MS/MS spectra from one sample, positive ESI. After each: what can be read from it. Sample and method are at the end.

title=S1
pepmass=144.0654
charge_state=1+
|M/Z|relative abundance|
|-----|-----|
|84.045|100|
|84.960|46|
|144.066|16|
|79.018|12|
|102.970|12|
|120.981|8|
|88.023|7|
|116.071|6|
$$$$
Ion formula C6H10NO3+; adduct and structure open. This ion alone may not settle the call. (p = 0.94). tR 91 s.

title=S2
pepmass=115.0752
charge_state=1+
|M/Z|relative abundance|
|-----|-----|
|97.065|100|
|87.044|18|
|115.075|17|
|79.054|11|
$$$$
Assigned ions: 97.065 C6H9O+, 87.044 C4H7O2+. C6H11O2+; most likely C6H10O2 as [M+H]+. No structure assigned. (p = 0.95). tR 123 s.
Candidates for C6H10O2 [M+H]+, with the chance of each: 3-hexenoic acid, CCC=CCC(=O)O, p=19%; 5-Hexanolide, CC1CCCC(=O)O1, p=6%; Hexane-2,5-dione, CC(=O)CCC(C)=O, p=6%; 4-Methyl-2-pentenoic acid, CC(C)C=CC(=O)O, p=5%; Cyclopentanecarboxylic acid, O=C(O)C1CCCC1, p=4%; something else, p=60%

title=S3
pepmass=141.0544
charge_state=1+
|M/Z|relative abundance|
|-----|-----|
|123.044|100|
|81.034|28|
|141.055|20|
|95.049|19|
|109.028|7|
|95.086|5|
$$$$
Assigned ions: 123.044 C7H7O2+, 95.049 C6H7O+, 81.034 C5H5O+. Level 3: related to the [M+H]+ ion of Terrein, CCCC1CC(=O)C(=O)C1=O, with -CH2 (-14.0157 Da). So [M+H]+ of C7H8O3. The scaffold is a hypothesis. tR 144 s.

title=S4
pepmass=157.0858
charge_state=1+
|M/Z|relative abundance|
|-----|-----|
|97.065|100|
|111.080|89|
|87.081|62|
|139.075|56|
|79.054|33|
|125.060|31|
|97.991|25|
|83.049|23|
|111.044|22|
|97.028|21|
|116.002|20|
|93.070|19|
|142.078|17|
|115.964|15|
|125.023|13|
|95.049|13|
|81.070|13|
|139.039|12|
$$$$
Fragment formulas: 139.075 C8H11O2+, 111.080 C7H11O+, 97.065 C6H9O+, 87.081 C5H11O+. Ion formula C8H13O3+; adduct and structure open. (p = 1.00). tR 156 s.

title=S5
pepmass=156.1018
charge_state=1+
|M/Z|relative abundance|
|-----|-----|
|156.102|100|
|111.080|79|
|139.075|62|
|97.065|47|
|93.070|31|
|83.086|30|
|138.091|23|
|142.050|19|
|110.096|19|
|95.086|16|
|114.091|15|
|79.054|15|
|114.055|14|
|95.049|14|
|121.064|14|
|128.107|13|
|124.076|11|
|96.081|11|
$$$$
Peaks explained: 139.075 C8H11O2+, 111.080 C7H11O+, 97.065 C6H9O+, 93.070 C7H9+. Ion formula C8H14NO2+; adduct and structure open. (p = 1.00). tR 184 s.

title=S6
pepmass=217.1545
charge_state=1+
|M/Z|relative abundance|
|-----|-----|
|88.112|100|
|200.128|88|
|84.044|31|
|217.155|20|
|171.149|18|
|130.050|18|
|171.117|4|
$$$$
Peaks explained: 200.128 C10H18NO3+, 171.149 C9H19N2O+, 88.112 C5H14N+, 84.044 C4H6NO+. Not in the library, but it fragments like Theanine (CCNC(=O)CCC(N)C(=O)O) offset by +42.0470 = +C3H6. Ion C10H21N2O3+, neutral C10H20N2O3. The scaffold is a hypothesis. tR 185 s.

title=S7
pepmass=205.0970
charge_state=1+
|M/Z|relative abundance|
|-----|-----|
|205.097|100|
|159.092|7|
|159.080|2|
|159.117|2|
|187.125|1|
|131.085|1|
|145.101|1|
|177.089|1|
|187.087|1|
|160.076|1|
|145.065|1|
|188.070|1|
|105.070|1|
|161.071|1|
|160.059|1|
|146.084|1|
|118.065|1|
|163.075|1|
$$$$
Peaks explained: 187.087 C11H11N2O+, 159.092 C10H11N2+, 131.085 C10H11+. Ion formula C11H13N2O2+; adduct and structure open. Likely class: Indoles and derivatives. (p = 1.00). tR 187 s.
Candidates for C11H12N2O2 [M+H]+, with the chance of each: Tryptophan, NC(Cc1c[nH]c2ccccc12)C(=O)O, p=31%; Banegasine, Nc1ccccc1C1=CNC(C(=O)O)C1, p=4%; something else, p=65%

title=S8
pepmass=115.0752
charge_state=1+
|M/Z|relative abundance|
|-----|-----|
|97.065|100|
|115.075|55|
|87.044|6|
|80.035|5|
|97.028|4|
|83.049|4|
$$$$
Fragment formulas: 97.065 C6H9O+, 87.044 C4H7O2+. C6H11O2+; most likely C6H10O2 as [M+H]+. No structure assigned. (p = 0.93). tR 191 s.
Candidates for C6H10O2 [M+H]+, with the chance of each: 3-hexenoic acid, CCC=CCC(=O)O, p=19%; 5-Hexanolide, CC1CCCC(=O)O1, p=6%; Hexane-2,5-dione, CC(=O)CCC(C)=O, p=6%; 4-Methyl-2-pentenoic acid, CC(C)C=CC(=O)O, p=5%; Cyclopentanecarboxylic acid, O=C(O)C1CCCC1, p=4%; something else, p=60%

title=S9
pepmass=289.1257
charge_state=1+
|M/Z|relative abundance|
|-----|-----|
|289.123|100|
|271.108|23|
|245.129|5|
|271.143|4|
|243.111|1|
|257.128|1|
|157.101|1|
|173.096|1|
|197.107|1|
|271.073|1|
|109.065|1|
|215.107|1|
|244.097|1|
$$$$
No confident match or formula. tR 201 s.

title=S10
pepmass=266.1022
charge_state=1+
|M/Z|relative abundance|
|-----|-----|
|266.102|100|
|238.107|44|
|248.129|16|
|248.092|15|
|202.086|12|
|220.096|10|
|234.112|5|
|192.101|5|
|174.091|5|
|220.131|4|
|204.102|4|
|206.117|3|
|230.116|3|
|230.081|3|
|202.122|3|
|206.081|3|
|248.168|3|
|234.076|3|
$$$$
Assigned ions: 248.092 C13H14NO4+, 238.107 C12H16NO4+, 220.096 C12H14NO3+, 202.086 C12H12NO2+, 192.101 C11H14NO2+, 174.091 C11H12NO+. Ion formula C13H16NO5+; adduct and structure open. (p = 0.99). tR 207 s.

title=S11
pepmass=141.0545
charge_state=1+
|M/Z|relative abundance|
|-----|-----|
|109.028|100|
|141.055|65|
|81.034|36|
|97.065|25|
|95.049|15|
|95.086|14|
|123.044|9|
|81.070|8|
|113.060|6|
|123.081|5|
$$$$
Assigned ions: 123.044 C7H7O2+, 113.060 C6H9O2+, 109.028 C6H5O2+, 97.065 C6H9O+, 95.049 C6H7O+, 81.034 C5H5O+. Ion formula C7H9O3+; adduct and structure open. (p = 1.00). tR 211 s.

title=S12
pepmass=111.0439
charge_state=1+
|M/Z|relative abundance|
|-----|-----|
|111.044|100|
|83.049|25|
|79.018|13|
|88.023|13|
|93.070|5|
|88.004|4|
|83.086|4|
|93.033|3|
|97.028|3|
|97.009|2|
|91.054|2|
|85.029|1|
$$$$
Ion formula C6H7O2+; adduct and structure open. (p = 0.99). tR 220 s.
Candidates for C6H6O2 [M+H]+, with the chance of each: methyl pent-4-en-2-ynoate, C=CC#CC(=O)OC, p=22%; 5-methoxypent-4-en-2-ynal, COC=CC#CC=O, p=3%; something else, p=75%

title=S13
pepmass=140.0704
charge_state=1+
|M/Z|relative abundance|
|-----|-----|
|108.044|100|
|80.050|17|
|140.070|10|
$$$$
Main product ions: 108.044 C6H6NO+, 80.050 C5H6N+. Ion formula C7H10NO2+; adduct and structure open. (p = 0.96). tR 231 s.

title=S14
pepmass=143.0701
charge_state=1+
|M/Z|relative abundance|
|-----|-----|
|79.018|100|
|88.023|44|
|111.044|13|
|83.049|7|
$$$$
Fragment formulas: 111.044 C6H7O2+, 79.018 C5H3O+. Ion formula C7H11O3+; adduct and structure open. (p = 0.98). tR 247 s.
Candidates for C7H10O3 [M+H]+, with the chance of each: Glycidyl methacrylate, C=C(C)C(=O)OCC1CO1, p=12%; Diallyl carbonate, C=CCOC(=O)OCC=C, p=4%; something else, p=84%

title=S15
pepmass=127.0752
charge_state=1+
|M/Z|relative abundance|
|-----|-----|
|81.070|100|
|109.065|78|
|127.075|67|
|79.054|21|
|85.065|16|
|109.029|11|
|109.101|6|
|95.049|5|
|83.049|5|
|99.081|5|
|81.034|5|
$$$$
C7H11O2+; most likely C7H10O2 as [M+H]+. No structure assigned. (p = 0.77). tR 253 s.
Candidates for C7H10O2 [M+H]+, with the chance of each: 2-oxohept-3-enal, CCCC=CC(=O)C=O, p=9%; 5-propylfuran-3-one, CCCC1=CC(=O)CO1, p=6%; 2-propylbut-2-enedial, CCCC(C=O)=CC=O, p=4%; 4-oxohept-2-enal, CCCC(=O)C=CC=O, p=4%; something else, p=77%

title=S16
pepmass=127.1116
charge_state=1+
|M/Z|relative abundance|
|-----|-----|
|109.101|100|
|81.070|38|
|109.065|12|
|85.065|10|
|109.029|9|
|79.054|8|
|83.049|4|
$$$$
Assigned ions: 109.101 C8H13+, 85.065 C5H9O+, 83.049 C5H7O+, 81.070 C6H9+, 79.054 C6H7+. Ion formula C8H15O+; adduct and structure open. (p = 1.00). tR 271 s.

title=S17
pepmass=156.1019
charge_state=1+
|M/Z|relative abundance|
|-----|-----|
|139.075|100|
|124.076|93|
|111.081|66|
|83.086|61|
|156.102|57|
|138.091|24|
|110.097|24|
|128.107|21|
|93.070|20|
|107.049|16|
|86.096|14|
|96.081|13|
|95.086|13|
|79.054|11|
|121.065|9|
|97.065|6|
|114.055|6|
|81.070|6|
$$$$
Fragment formulas: 139.075 C8H11O2+, 124.076 C7H10NO+, 111.081 C7H11O+, 83.086 C6H11+. Ion formula C8H14NO2+; adduct and structure open. (p = 1.00). tR 276 s.

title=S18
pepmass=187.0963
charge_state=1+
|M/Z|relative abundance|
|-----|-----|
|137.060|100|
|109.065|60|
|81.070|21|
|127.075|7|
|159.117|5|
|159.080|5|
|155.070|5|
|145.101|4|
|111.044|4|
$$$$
Fragments: 137.060 C8H9O2+, 109.065 C7H9O+. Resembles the [M+H]+ spectrum of 2,6-Dimethoxy-4-methylphenol (COc1cc(C)cc(OC)c1O, m/z 169.0859); the precursor differs by +H2O. That gives C9H15O4+. Likely change: water added: a hydrated form, or a less dehydrated ion of the same compound. The formula is firmer than the structure. tR 279 s.

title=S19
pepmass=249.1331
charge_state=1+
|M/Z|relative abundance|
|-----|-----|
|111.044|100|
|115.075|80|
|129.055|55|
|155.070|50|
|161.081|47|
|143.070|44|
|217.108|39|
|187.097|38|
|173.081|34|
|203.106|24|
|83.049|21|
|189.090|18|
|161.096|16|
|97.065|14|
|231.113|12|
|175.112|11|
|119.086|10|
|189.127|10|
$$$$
Fragments: 161.081 C7H13O4+, 155.070 C8H11O3+, 143.070 C7H11O3+, 129.055 C6H9O3+, 115.075 C6H11O2+, 111.044 C6H7O2+. C11H21O6+; most likely C11H20O6 as [M+H]+. No structure assigned. (p = 0.95). tR 288 s.
Candidates for C11H20O6 [M+H]+, with the chance of each: 6-O-[2-(2-hydroxyethoxy)ethyl] 1-O-methyl hexanedioate, COC(=O)CCCCC(=O)OCCOCCO (in silico), p=13%; O=C(O)CCCCCC(=O)OCCOCCO (in silico), p=4%; something else, p=83%

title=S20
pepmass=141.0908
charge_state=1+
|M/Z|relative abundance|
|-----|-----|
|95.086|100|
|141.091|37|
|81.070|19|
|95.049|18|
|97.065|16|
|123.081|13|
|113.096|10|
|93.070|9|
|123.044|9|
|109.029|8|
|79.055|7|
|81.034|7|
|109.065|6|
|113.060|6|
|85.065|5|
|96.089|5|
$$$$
Assigned ions: 95.086 C7H11+, 95.049 C6H7O+, 81.070 C6H9+. Ion formula C8H13O2+; adduct and structure open. (p = 1.00). tR 291 s.
Candidates, with the chance of each: 3-(oxan-2-yl)propanoic acid, O=C(O)CCC1CCCCO1 as [M+H-H2O]+, p=22%; Dimedone, CC1(C)CC(=O)CC(=O)C1 as [M+H]+, p=10%; 5-(1-hydroxy-2-methylpropyl)oxolan-2-one, CC(C)C(O)C1CCC(=O)O1 as [M+H-H2O]+, p=6%; something else, p=62%

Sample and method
Mass spectrometer: Q Exactive
Preparation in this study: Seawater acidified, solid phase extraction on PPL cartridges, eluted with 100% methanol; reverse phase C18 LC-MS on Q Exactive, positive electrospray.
Sample metadata: method: C18 reverse phase, Q Exactive, positive ESI; run type: pooled QC
Dataset: Lab ETNP 2017 and 2018
